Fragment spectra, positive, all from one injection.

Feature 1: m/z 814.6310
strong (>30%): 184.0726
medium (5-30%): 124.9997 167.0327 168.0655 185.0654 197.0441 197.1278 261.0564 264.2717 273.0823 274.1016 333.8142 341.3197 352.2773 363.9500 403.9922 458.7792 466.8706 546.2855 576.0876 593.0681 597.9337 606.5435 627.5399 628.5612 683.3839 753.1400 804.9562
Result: Fragments are those of a phosphatidylcholine. Mass fits PC 38:2, C46H88NO8P, as [M+H]+. RT 380 s.
Assigned peaks: 124.9997 C2H6O4P+ | 167.0327 C8H7O4+ | 168.0655 C8H10NO3+ | 197.0441 C9H9O5+ | 341.3197 C25H41+ | 606.5435 C38H72NO4+

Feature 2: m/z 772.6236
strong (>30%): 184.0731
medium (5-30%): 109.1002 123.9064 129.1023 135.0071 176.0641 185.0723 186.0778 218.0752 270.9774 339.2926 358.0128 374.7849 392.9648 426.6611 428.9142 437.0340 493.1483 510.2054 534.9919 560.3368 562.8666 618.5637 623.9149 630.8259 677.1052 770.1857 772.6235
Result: ether phosphatidylcholine; PC O-36:2; C44H86NO7P; [M+H]+. RT 417 s.
Assigned peaks: 109.1002 C8H13+ | 772.6235 precursor

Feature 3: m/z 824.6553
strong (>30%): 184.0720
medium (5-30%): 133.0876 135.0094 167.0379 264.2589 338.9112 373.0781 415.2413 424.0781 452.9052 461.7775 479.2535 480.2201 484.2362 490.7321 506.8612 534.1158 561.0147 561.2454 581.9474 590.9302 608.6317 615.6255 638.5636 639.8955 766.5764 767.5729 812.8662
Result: Level 3: PC O-40:4 | C48H90NO7P | [M+H]+. RT 423 s.
Assigned peaks: 608.6317 C40H82NO2+ | 638.5636 C39H77NO3P+ | 766.5764 C44H81NO7P+ (loss of C4H10)

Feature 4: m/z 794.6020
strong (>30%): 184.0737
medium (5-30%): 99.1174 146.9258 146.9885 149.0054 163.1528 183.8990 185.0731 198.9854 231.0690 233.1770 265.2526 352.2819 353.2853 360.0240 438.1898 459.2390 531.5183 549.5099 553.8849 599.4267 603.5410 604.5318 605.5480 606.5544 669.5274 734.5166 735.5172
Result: ether phosphatidylcholine; PC O-38:5; C46H84NO7P; [M+H]+. RT 441 s.
Assigned peaks: 99.1174 C7H15+ | 231.0690 C16H9NO+• | 265.2526 C18H33O+ | 459.2390 C22H38NO7P+• | 604.5318 C38H70NO4+ | 605.5480 C39H73O4+ | 606.5544 C35H77NO4P+

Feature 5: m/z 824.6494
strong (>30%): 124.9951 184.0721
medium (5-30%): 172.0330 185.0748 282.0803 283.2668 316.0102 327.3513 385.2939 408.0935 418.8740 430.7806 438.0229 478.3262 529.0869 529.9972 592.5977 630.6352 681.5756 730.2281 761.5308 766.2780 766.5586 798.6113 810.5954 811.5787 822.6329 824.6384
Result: Level 3: PC O-40:4 | C48H90NO7P | [M+H]+. RT 448 s.
Assigned peaks: 478.3262 C24H49NO6P+

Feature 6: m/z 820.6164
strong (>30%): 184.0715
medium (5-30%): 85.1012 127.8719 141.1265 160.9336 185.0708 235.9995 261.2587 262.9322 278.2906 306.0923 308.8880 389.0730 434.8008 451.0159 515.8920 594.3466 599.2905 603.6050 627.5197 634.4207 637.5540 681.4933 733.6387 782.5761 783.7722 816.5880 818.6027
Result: [M+H]+ of PC O-40:6, C48H86NO7P (rule-based lipid annotation). RT 458 s.
Assigned peaks: 85.1012 C6H13+ | 141.1265 C9H17O+ | 261.2587 C19H33+ | 603.6050 C41H79O2+ | 634.4207 C36H61NO6P+

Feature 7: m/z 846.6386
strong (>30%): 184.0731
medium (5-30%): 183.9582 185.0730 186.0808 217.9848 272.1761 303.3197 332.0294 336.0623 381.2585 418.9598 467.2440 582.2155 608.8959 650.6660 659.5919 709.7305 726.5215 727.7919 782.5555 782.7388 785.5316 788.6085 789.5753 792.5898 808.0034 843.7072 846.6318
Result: ether phosphatidylcholine; PC O-42:7; C50H88NO7P; [M+H]+. RT 493 s.
Assigned peaks: 217.9848 C6H5NO6P+ | 336.0623 C15H15NO6P+ | 381.2585 C29H33+ | 467.2440 C24H38NO6P+• | 782.5555 C48H79O6P+• | 788.6085 C48H85O6P+• | 789.5753 C47H82O7P+ (loss of C3H7N) | 792.5898 C46H83NO7P+ (loss of C4H6) | 846.6318 precursor

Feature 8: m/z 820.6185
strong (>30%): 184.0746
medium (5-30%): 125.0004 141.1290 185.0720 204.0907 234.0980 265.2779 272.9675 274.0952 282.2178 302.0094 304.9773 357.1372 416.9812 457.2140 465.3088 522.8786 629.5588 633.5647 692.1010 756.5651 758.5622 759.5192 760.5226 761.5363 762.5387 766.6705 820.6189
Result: [M+H]+ of PC O-40:6, C48H86NO7P (rule-based lipid annotation). RT 500 s.
Assigned peaks: 125.0004 C2H6O4P+ | 282.2178 C13H33NO3P+ | 756.5651 C46H79NO5P+ (loss of C2H8O2) | 762.5387 C44H77NO7P+ (loss of C4H10) | 820.6189 precursor

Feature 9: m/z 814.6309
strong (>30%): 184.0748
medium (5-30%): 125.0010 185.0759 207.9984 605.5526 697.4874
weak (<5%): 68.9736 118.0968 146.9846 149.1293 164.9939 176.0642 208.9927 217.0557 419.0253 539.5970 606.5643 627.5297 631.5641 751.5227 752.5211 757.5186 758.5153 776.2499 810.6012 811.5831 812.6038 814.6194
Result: C46H89NO8P+; most likely C46H88NO8P as [M+H]+. No structure assigned. Class: Glycerophospholipids. RT 612 s.
Assigned peaks: 605.5526 C39H73O4+

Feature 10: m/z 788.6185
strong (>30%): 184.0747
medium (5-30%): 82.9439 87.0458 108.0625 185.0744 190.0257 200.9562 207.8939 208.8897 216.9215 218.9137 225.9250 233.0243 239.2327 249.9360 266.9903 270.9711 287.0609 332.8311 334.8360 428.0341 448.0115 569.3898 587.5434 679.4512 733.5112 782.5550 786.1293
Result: phosphatidylcholine; PC 36:1; C44H86NO8P; [M+H]+. RT 684 s.
Assigned peaks: 190.0257 C6H9NO4P+

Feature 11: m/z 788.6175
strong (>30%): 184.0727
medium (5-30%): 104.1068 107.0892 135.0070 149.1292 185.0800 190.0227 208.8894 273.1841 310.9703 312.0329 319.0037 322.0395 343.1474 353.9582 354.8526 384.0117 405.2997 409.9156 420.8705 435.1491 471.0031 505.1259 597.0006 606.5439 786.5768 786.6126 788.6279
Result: Level 3: PC 36:1 | C44H86NO8P | [M+H]+. RT 693 s.
Assigned peaks: 104.1068 C5H14NO+ | 273.1841 C18H25O2+ | 405.2997 C25H41O4+ | 606.5439 C38H72NO4+

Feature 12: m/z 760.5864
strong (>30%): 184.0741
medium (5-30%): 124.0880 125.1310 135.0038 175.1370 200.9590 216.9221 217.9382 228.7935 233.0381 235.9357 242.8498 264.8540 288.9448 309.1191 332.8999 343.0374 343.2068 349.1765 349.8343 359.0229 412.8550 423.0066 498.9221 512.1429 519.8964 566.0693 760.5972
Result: Fragments are those of a phosphatidylcholine. Mass fits PC 34:1, C42H82NO8P, as [M+H]+. RT 704 s.
Assigned peaks: 343.2068 C25H27O+ | 349.1765 C16H30O6P+

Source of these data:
MS platform: maXis
Study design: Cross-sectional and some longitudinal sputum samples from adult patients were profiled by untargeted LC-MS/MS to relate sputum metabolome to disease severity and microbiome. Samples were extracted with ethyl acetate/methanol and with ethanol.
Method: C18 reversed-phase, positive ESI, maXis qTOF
Run type: blank
Dataset: Cross Sectional CF Sputum Samples
